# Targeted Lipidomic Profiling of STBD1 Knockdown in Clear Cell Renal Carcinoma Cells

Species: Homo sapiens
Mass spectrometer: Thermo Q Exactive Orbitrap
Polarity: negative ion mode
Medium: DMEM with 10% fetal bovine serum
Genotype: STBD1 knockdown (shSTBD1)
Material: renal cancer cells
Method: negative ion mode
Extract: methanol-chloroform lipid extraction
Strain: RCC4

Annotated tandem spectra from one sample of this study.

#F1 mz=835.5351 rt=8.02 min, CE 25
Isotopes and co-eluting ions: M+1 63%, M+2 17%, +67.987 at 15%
78.9573 : 2
134.9835 : 1
152.9948 : 11 "C3H6O5P-"
223.0008 : 8 "C6H8O7P-"
241.0115 : 30 "C6H10O8P-"
241.0350 : 2 "C10H9O7-"
255.2330 : 27 "C16H31O2-"
259.0229 : 3 "C6H12O9P-"
281.2211 : 1
281.2485 : 32 "C18H33O2-"
281.2798 : 1
297.0390 : 4
315.0500 : 2 "C16H11O7-"
391.2260 : 3 "C19H36O6P-"
417.2418 : 15 "C21H38O6P-"
440.2176 : 1
553.2793 : 4 "C25H46O11P-"
579.2934 : 13 "C27H48O11P-"
597.2992 : 2
758.5411 : 1
835.5344 : 100 "C43H80O13P- precursor"
Identity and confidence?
Head-group and chain ions give phosphatidylinositol: PI 16:0_18:1, C43H81O13P, [M-H]-. Chain lengths come from the fragments; sn-positions and double-bond positions are open.

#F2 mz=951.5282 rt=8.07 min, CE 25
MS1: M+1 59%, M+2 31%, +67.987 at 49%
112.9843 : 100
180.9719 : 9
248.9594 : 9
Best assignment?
Unknown.

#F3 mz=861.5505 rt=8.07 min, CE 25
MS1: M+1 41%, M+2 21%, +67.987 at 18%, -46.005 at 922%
85.0277 : 9
87.0068 : 10
89.0230 : 35
97.0275 : 6
100.9318 : 6
101.0231 : 59
102.0264 : 6
106.0067 : 7
113.0228 : 30
115.9196 : 31
119.0336 : 23
131.0341 : 8 "C5H7O4-"
143.0339 : 14 "C6H7O4-"
152.9951 : 10 "C3H6O5P-"
158.9756 : 45
161.0445 : 18 "C6H9O5-"
179.0556 : 18 "C6H11O6-"
221.0655 : 6
241.0121 : 25 "C6H10O8P-"
281.2485 : 62 "C18H33O2-"
417.2393 : 25
537.5092 : 16
543.3641 : 7
579.2935 : 9 "C27H48O11P-"
681.5506 : 11 "C37H77O10-"
691.5203 : 6
699.5593 : 17
861.5497 : 100 "C45H82O13P- precursor"
Identity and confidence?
Fragments are those of a phosphatidylinositol. Mass fits PI 18:1_18:1, C45H83O13P, as [M-H]-.

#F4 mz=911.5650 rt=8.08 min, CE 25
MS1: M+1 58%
78.9573 : 12
112.9846 : 13
194.0312 : 14
241.0131 : 41
281.2487 : 22 "C18H33O2-"
326.0052 : 14 "C9H11O11P-•"
331.2647 : 23 "C22H35O2-"
399.7437 : 16
400.1195 : 13
400.1781 : 19
463.1717 : 16
911.5652 : 100 "C49H84O13P- precursor"
Identity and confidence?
phosphatidylinositol; PI 18:1_22:4; C49H85O13P; [M-H]-. Chain lengths come from the fragments; sn-positions and double-bond positions are open.

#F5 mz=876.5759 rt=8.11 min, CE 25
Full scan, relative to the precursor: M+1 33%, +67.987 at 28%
104.9525 : 5
112.9838 : 5
144.0063 : 4
168.0405 : 4
215.2609 : 3
229.1969 : 4 "C17H25-"
241.2148 : 5
281.2486 : 100 "C18H33O2-"
283.2425 : 12 "C21H31-"
288.0374 : 4
288.2921 : 10
327.2327 : 24 "C22H31O2-"
517.8152 : 4
527.4277 : 4
552.3044 : 5
586.6211 : 4
683.3945 : 5 "C36H60O10P-"
740.5476 : 6 "C45H74NO7-"
774.9064 : 4
816.5591 : 29
What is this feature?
PC 18:1_22:6, C48H82NO8P, [M+HCOO]-; phosphatidylcholine by its class-specific fragments.
